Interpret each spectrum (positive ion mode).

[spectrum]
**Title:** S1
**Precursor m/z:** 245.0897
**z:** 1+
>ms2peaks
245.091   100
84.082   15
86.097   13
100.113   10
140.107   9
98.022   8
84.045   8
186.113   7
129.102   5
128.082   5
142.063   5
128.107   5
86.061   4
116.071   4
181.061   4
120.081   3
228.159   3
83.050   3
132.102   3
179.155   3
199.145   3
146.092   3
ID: Likely formula C11H14N2O3 ([M+Na]+, ion C11H14N2NaO3+). Likely class: Carboxylic acids and derivatives. Confidence 0.97. It comes off at 1.8 min.
Candidates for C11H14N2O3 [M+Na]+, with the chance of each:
  Glycyl-phenylalanine, NCC(=O)NC(Cc1ccccc1)C(=O)O: 19%
  other: 81%
Peak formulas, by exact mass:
  245.091 = precursor
  181.061 = C8H9N2O3+
  142.063 = C8H9NNa+
  140.107 = C8H14NO+
  120.081 = C8H10N+
  116.071 = C5H10NO2+
  98.022 = C2H5NNaO2+
  86.097 = C5H12N+
  86.061 = C4H8NO+
  84.082 = C5H10N+
  84.045 = C4H6NO+
  83.050 = C5H7O+

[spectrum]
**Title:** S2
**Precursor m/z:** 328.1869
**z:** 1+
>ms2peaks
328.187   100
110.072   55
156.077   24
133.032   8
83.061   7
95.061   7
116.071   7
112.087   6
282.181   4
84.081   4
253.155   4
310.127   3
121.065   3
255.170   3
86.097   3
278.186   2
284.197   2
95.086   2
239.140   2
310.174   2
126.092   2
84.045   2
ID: Best ion formula, uncertain: C15H26N3O5+. Confidence 0.70. It comes off at 1.8 min.
Peak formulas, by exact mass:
  328.187 = precursor
  284.197 = C14H26N3O3+
  282.181 = C14H24N3O3+
  255.170 = C13H23N2O3+
  253.155 = C13H21N2O3+
  156.077 = C6H10N3O2+
  121.065 = C8H9O+
  116.071 = C5H10NO2+
  112.087 = C5H10N3+
  110.072 = C5H8N3+
  95.061 = C5H7N2+
  86.097 = C5H12N+
  84.081 = C5H10N+
  83.061 = C4H7N2+

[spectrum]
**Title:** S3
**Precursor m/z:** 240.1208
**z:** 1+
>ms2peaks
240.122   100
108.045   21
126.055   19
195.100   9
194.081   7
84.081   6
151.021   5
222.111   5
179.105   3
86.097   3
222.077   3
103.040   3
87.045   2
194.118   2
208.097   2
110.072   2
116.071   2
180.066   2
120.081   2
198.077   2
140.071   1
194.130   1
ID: Ion formula C10H19NNaO4+; adduct and structure open. Another ion of the same compound would help confirm this. Confidence 0.98. It comes off at 2.5 min.
Peak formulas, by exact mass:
  240.122 = precursor
  222.111 = C10H17NNaO3+
  195.100 = C9H16NaO3+
  179.105 = C9H16NaO2+
  140.071 = C7H10NO2+
  126.055 = C6H8NO2+
  120.081 = C8H10N+
  116.071 = C5H10NO2+
  108.045 = C6H6NO+
  103.040 = C4H7O3+
  87.045 = C4H7O2+
  86.097 = C5H12N+
  84.081 = C5H10N+

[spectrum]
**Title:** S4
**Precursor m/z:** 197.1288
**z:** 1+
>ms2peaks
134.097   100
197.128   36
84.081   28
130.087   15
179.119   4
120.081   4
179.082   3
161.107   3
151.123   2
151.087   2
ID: Ion formula C10H17N2O2+; adduct and structure open. Confidence 1.00. It comes off at 2.7 min.
Peak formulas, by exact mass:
  197.128 = precursor
  179.119 = C10H15N2O+
  134.097 = C9H12N+
  130.087 = C6H12NO2+
  84.081 = C5H10N+

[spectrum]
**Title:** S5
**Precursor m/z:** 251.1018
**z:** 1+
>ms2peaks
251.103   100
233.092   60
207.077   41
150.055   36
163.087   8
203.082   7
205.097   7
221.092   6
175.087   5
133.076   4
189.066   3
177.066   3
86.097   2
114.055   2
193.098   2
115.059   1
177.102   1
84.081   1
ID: Ion formula C12H15N2O4+; adduct and structure open. Confidence 1.00. It comes off at 2.8 min.
Peak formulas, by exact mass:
  251.103 = precursor
  233.092 = C12H13N2O3+
  221.092 = C11H13N2O3+
  207.077 = C10H11N2O3+
  205.097 = C11H13N2O2+
  203.082 = C11H11N2O2+
  189.066 = C10H9N2O2+
  177.066 = C9H9N2O2+
  175.087 = C10H11N2O+
  163.087 = C9H11N2O+
  150.055 = C8H8NO2+
  133.076 = C8H9N2+

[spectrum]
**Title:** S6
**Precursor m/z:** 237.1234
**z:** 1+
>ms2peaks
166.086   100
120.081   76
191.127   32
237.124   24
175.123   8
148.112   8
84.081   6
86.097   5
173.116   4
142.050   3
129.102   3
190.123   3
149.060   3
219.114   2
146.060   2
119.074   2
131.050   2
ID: Likely formula C12H16N2O3 ([M+H]+, ion C12H17N2O3+). Confidence 0.95. It comes off at 2.0 min.
Candidates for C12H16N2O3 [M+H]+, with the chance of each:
  Ala-phe, CC(N)C(=O)NC(Cc1ccccc1)C(=O)O: 29%
  other: 71%
Peak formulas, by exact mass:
  237.124 = precursor
  175.123 = C11H15N2+
  166.086 = C9H12NO2+
  148.112 = C10H14N+
  120.081 = C8H10N+
  86.097 = C5H12N+
  84.081 = C5H10N+

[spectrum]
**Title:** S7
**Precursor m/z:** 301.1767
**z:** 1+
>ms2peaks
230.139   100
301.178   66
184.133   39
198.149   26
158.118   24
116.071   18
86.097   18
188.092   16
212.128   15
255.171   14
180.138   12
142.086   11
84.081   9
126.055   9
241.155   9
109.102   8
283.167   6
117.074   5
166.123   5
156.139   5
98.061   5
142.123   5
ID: Likely formula C14H24N2O5 ([M+H]+, ion C14H25N2O5+). Confidence 0.78. It comes off at 2.9 min.
Peak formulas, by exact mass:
  301.178 = precursor
  283.167 = C14H23N2O4+
  255.171 = C13H23N2O3+
  241.155 = C12H21N2O3+
  230.139 = C11H20NO4+
  212.128 = C11H18NO3+
  198.149 = C11H20NO2+
  188.092 = C8H14NO4+
  184.133 = C10H18NO2+
  180.138 = C11H18NO+
  166.123 = C10H16NO+
  158.118 = C8H16NO2+
  156.139 = C9H18NO+
  142.123 = C8H16NO+
  142.086 = C7H12NO2+
  126.055 = C6H8NO2+
  116.071 = C5H10NO2+
  109.102 = C8H13+
  98.061 = C5H8NO+
  86.097 = C5H12N+
  84.081 = C5H10N+

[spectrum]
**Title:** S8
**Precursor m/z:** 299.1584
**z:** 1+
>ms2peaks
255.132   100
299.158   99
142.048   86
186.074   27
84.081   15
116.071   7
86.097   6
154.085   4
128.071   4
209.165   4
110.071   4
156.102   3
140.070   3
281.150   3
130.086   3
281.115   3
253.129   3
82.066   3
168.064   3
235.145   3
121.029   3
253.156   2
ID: Ion formula C12H24N2NaO5+; adduct and structure open. Another ion of the same compound would help confirm this. Confidence 0.92. It comes off at 1.8 min.
Peak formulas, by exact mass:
  299.158 = precursor
  255.132 = C10H20N2NaO4+
  186.074 = C6H13NNaO4+
  154.085 = C6H13NNaO2+
  142.048 = C4H9NNaO3+
  128.071 = C6H10NO2+
  116.071 = C5H10NO2+
  86.097 = C5H12N+
  84.081 = C5H10N+

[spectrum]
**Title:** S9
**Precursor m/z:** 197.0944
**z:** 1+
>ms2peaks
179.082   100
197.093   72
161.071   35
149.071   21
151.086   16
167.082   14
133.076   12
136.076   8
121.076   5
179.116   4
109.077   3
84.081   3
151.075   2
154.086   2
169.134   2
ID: Likely formula C9H12N2O3 ([M+H]+, ion C9H13N2O3+). Confidence 0.91. It comes off at 2.1 min.
Peak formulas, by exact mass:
  197.093 = precursor
  179.082 = C9H11N2O2+
  167.082 = C8H11N2O2+
  161.071 = C9H9N2O+
  151.086 = C8H11N2O+
  149.071 = C8H9N2O+
  136.076 = C8H10NO+
  133.076 = C8H9N2+
  121.076 = C7H9N2+

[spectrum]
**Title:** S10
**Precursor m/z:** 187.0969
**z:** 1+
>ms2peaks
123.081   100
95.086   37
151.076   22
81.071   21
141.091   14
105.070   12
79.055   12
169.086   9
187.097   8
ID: Ion formula C9H15O4+; adduct and structure open. Confidence 1.00. It comes off at 2.8 min.
Peak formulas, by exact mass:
  187.097 = precursor
  169.086 = C9H13O3+
  151.076 = C9H11O2+
  141.091 = C8H13O2+
  123.081 = C8H11O+
  105.070 = C8H9+
  95.086 = C7H11+
  81.071 = C6H9+
  79.055 = C6H7+

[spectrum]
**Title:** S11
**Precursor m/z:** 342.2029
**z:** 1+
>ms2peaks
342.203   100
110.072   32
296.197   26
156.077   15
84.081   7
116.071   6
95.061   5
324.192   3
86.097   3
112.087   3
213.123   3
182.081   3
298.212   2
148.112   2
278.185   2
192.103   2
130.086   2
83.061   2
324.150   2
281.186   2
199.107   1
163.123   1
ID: Level 3: related to the [M+H]+ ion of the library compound, CCCCCCCCC(=O)NC(Cc1c[nH]cn1)C(=O)O, with +CH2O2 (+46.0055 Da). Likely C16H27N3O5, observed as [M+H]+. The link is tentative. It comes off at 2.3 min.
Peak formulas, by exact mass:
  342.203 = precursor
  298.212 = C15H28N3O3+
  296.197 = C15H26N3O3+
  281.186 = C15H25N2O3+
  182.081 = C9H12NO3+
  156.077 = C6H10N3O2+
  130.086 = C6H12NO2+
  116.071 = C5H10NO2+
  112.087 = C5H10N3+
  110.072 = C5H8N3+
  95.061 = C5H7N2+
  86.097 = C5H12N+
  84.081 = C5H10N+
  83.061 = C4H7N2+

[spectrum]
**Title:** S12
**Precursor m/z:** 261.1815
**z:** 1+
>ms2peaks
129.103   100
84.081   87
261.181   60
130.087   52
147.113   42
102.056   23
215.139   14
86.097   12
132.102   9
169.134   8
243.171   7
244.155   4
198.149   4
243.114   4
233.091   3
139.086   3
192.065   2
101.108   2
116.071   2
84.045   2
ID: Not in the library, but it fragments like Lys-C4:0 (CCCC(=O)NC(CCCCN)C(=O)O) offset by +44.0262 = +C2H4O. That gives C12H24N2O4 ([M+H]+). The link is tentative. It comes off at 1.8 min.
Peak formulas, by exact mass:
  261.181 = precursor
  244.155 = C12H22NO4+
  243.171 = C12H23N2O3+
  198.149 = C11H20NO2+
  147.113 = C6H15N2O2+
  132.102 = C6H14NO2+
  130.087 = C6H12NO2+
  129.103 = C6H13N2O+
  116.071 = C5H10NO2+
  101.108 = C5H13N2+
  86.097 = C5H12N+
  84.081 = C5H10N+

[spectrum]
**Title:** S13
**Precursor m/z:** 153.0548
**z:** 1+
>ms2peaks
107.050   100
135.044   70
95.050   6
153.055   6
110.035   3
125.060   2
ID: Likely formula C8H8O3 ([M+H]+, ion C8H9O3+). Confidence 0.86. It comes off at 1.9 min.
Candidates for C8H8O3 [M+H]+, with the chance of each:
  2,4'-dihydroxyacetophenone, O=C(CO)c1ccc(O)cc1: 13%
  2',4'-dihydroxyacetophenone, CC(=O)c1ccc(O)cc1O: 4%
  other: 83%
Peak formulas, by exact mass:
  153.055 = precursor
  135.044 = C8H7O2+
  107.050 = C7H7O+
  95.050 = C6H7O+

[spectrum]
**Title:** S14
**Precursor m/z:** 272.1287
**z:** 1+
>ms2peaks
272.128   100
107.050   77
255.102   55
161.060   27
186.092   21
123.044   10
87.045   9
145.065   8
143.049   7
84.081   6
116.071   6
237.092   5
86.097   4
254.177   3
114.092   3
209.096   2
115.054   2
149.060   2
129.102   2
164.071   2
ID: Neutral formula C16H17NO3 ([M+H]+); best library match Higenamine, SMILES Oc1ccc(CC2NCCc3cc(O)c(O)cc32)cc1. It comes off at 2.7 min.
Peak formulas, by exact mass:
  272.128 = precursor
  255.102 = C16H15O3+
  237.092 = C16H13O2+
  209.096 = C15H13O+
  164.071 = C9H10NO2+
  161.060 = C10H9O2+
  149.060 = C9H9O2+
  145.065 = C10H9O+
  143.049 = C10H7O+
  123.044 = C7H7O2+
  115.054 = C9H7+
  107.050 = C7H7O+ hydroxybenzyl

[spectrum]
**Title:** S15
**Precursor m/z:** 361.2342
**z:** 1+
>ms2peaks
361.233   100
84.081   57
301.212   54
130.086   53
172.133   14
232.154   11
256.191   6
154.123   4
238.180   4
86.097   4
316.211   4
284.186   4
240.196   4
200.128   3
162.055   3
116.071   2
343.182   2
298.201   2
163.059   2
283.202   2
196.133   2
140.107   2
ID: Likely formula C17H32N2O6 ([M+H]+, ion C17H33N2O6+). Confidence 0.92. It comes off at 2.9 min.
Peak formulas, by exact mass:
  361.233 = precursor
  316.211 = C16H30NO5+
  301.212 = C15H29N2O4+
  298.201 = C16H28NO4+
  284.186 = C15H26NO4+
  256.191 = C14H26NO3+
  240.196 = C14H26NO2+
  238.180 = C14H24NO2+
  232.154 = C11H22NO4+
  200.128 = C10H18NO3+
  172.133 = C9H18NO2+
  162.055 = C9H8NO2+
  154.123 = C9H16NO+
  130.086 = C6H12NO2+
  116.071 = C5H10NO2+
  86.097 = C5H12N+
  84.081 = C5H10N+

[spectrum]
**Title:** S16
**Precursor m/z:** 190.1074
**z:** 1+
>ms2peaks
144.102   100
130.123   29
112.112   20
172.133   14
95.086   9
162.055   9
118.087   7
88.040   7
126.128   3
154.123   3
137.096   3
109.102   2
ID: Ion formula C8H16NO4+; adduct and structure open. Confidence 1.00. It comes off at 2.7 min.
Peak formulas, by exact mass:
  144.102 = C7H14NO2+
  118.087 = C5H12NO2+
  112.112 = C7H14N+
  95.086 = C7H11+
  88.040 = C3H6NO2+

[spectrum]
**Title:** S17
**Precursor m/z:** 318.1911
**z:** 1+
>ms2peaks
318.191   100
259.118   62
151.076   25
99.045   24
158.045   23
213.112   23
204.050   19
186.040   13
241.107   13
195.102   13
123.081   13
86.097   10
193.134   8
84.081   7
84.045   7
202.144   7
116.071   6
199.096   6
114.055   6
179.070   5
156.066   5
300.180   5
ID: Best ion formula, uncertain: C15H28NO6+. Confidence 0.78. It comes off at 2.8 min.
Peak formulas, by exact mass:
  318.191 = precursor
  300.180 = C15H26NO5+
  259.118 = C12H19O6+
  241.107 = C12H17O5+
  213.112 = C11H17O4+
  204.050 = C7H10NO6+
  202.144 = C10H20NO3+
  199.096 = C10H15O4+
  158.045 = C6H8NO4+
  156.066 = C7H10NO3+
  151.076 = C9H11O2+
  123.081 = C8H11O+
  116.071 = C5H10NO2+
  114.055 = C5H8NO2+
  99.045 = C5H7O2+
  86.097 = C5H12N+
  84.081 = C5H10N+
  84.045 = C4H6NO+

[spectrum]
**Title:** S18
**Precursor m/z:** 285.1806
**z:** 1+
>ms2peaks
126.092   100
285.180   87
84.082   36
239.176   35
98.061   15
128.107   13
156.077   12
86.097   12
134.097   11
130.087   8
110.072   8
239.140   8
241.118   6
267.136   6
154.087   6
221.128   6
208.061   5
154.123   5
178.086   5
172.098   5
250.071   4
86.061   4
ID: Unknown. It comes off at 1.7 min.

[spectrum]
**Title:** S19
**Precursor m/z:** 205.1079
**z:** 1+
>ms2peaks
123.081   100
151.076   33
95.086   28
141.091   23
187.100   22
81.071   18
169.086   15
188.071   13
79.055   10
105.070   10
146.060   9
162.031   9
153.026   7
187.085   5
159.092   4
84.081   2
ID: Likely formula C9H16O5 ([M+H]+, ion C9H17O5+). Confidence 0.98. It comes off at 2.8 min.
Candidates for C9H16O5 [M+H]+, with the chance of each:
  4-hydroxynonanedioic acid, O=C(O)CCCCC(O)CCC(=O)O: 15%
  3-hydroxynonanedioic acid, O=C(O)CCCCCC(O)CC(=O)O (in silico): 8%
  2-hydroxynonanedioic acid, O=C(O)CCCCCCC(O)C(=O)O: 7%
  other: 70%
Peak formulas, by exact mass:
  169.086 = C9H13O3+
  151.076 = C9H11O2+
  141.091 = C8H13O2+
  123.081 = C8H11O+
  105.070 = C8H9+
  95.086 = C7H11+
  81.071 = C6H9+
  79.055 = C6H7+

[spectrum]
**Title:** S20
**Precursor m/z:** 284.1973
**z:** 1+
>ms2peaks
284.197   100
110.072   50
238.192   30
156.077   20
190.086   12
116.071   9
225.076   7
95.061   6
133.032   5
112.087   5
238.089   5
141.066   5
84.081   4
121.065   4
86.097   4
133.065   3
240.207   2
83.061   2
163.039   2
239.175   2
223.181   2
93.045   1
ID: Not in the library, but it fragments like a known compound (CCCCCCCCC(=O)NC(Cc1c[nH]cn1)C(=O)O) offset by -12.0000 = -C. So [M+H]+ of C14H25N3O3. Treat the relationship as a lead only. It comes off at 2.6 min.
Peak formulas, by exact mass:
  284.197 = precursor
  240.207 = C13H26N3O+
  239.175 = C13H23N2O2+
  238.192 = C13H24N3O+
  223.181 = C13H23N2O+
  156.077 = C6H10N3O2+
  116.071 = C5H10NO2+
  112.087 = C5H10N3+
  110.072 = C5H8N3+
  95.061 = C5H7N2+
  93.045 = C5H5N2+
  86.097 = C5H12N+
  84.081 = C5H10N+
  83.061 = C4H7N2+

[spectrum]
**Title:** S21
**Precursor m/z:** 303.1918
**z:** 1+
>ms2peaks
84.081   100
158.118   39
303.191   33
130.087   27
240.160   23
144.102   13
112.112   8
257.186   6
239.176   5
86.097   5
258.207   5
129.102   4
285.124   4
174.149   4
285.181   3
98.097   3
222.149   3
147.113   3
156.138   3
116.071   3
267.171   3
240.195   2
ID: Likely formula C14H26N2O5 ([M+H]+, ion C14H27N2O5+). Likely class: Carboxylic acids and derivatives. Confidence 0.95. It comes off at 2.7 min.
Candidates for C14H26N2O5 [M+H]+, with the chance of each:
  8-[[(5S)-5-amino-5-carboxypentyl]amino]-8-oxooctanoic acid, NC(CCCCNC(=O)CCCCCCC(=O)O)C(=O)O (in silico): 7%
  8-[[(1S)-5-amino-1-carboxypentyl]amino]-8-oxooctanoic acid, NCCCCC(NC(=O)CCCCCCC(=O)O)C(=O)O (in silico): 6%
  other: 87%
Peak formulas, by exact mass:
  303.191 = precursor
  257.186 = C13H25N2O3+
  240.160 = C13H22NO3+
  239.176 = C13H23N2O2+
  158.118 = C8H16NO2+
  144.102 = C7H14NO2+
  130.087 = C6H12NO2+
  129.102 = C6H13N2O+
  112.112 = C7H14N+
  86.097 = C5H12N+
  84.081 = C5H10N+

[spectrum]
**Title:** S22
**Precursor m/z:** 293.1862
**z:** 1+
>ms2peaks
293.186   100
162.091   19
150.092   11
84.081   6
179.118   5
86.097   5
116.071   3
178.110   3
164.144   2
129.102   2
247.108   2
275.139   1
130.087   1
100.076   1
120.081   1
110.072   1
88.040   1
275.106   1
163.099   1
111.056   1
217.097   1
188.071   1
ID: Ion formula C16H25N2O3+; adduct and structure open. Confidence 0.98. It comes off at 2.6 min.
Peak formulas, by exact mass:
  293.186 = precursor
  179.118 = C10H15N2O+
  178.110 = C10H14N2O+•
  164.144 = C11H18N+
  162.091 = C10H12NO+
  150.092 = C9H12NO+
  130.087 = C6H12NO2+
  129.102 = C6H13N2O+
  120.081 = C8H10N+
  116.071 = C5H10NO2+
  100.076 = C5H10NO+
  88.040 = C3H6NO2+
  86.097 = C5H12N+
  84.081 = C5H10N+

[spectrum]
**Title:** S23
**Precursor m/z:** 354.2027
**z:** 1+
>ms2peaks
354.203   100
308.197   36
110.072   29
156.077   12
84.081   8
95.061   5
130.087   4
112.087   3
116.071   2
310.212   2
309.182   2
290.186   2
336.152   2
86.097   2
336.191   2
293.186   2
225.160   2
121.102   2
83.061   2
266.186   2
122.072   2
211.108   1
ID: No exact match. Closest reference: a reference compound, CCCCCCCCC(=O)NC(Cc1c[nH]cn1)C(=O)O ([M+H]+ 296.1969), shifted by +58.0055 (+C2H2O2). That gives C17H27N3O5 ([M+H]+). Treat the relationship as a lead only. It comes off at 2.6 min.
Peak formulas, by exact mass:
  354.203 = precursor
  310.212 = C16H28N3O3+
  309.182 = C16H25N2O4+
  308.197 = C16H26N3O3+
  293.186 = C16H25N2O3+
  290.186 = C16H24N3O2+
  156.077 = C6H10N3O2+
  130.087 = C6H12NO2+
  116.071 = C5H10NO2+
  112.087 = C5H10N3+
  110.072 = C5H8N3+
  95.061 = C5H7N2+
  86.097 = C5H12N+
  84.081 = C5H10N+
  83.061 = C4H7N2+

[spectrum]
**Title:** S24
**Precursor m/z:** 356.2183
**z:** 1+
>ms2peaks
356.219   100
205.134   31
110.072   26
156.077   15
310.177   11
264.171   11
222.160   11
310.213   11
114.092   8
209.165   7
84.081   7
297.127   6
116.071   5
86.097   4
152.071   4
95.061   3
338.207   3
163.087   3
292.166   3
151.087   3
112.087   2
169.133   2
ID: Best ion formula, uncertain: C17H30N3O5+. Confidence 0.86. It comes off at 2.8 min.
Peak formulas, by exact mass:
  356.219 = precursor
  338.207 = C17H28N3O4+
  310.213 = C16H28N3O3+
  310.177 = C15H24N3O4+
  292.166 = C15H22N3O3+
  264.171 = C14H22N3O2+
  222.160 = C12H20N3O+
  209.165 = C12H21N2O+
  205.134 = C12H17N2O+
  169.133 = C9H17N2O+
  163.087 = C9H11N2O+
  156.077 = C6H10N3O2+
  152.071 = C8H10NO2+
  151.087 = C8H11N2O+
  116.071 = C5H10NO2+
  114.092 = C6H12NO+
  112.087 = C5H10N3+
  110.072 = C5H8N3+
  95.061 = C5H7N2+
  86.097 = C5H12N+
  84.081 = C5H10N+

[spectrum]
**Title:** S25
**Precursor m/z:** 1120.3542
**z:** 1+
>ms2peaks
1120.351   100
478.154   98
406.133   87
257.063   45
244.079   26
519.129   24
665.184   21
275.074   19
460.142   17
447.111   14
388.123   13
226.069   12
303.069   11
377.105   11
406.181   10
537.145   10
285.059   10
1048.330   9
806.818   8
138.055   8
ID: No annotation. It comes off at 2.5 min.

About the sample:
Organism: Mus musculus
Mass spectrometer: Q Exactive
Study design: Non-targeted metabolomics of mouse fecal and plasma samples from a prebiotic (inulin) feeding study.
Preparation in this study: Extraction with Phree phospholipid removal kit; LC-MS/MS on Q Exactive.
Material: feces
Extract: Phree phospholipid removal kit
Treatment: inulin prebiotic
Dataset: Plasma and Fecal Samples
MassIVE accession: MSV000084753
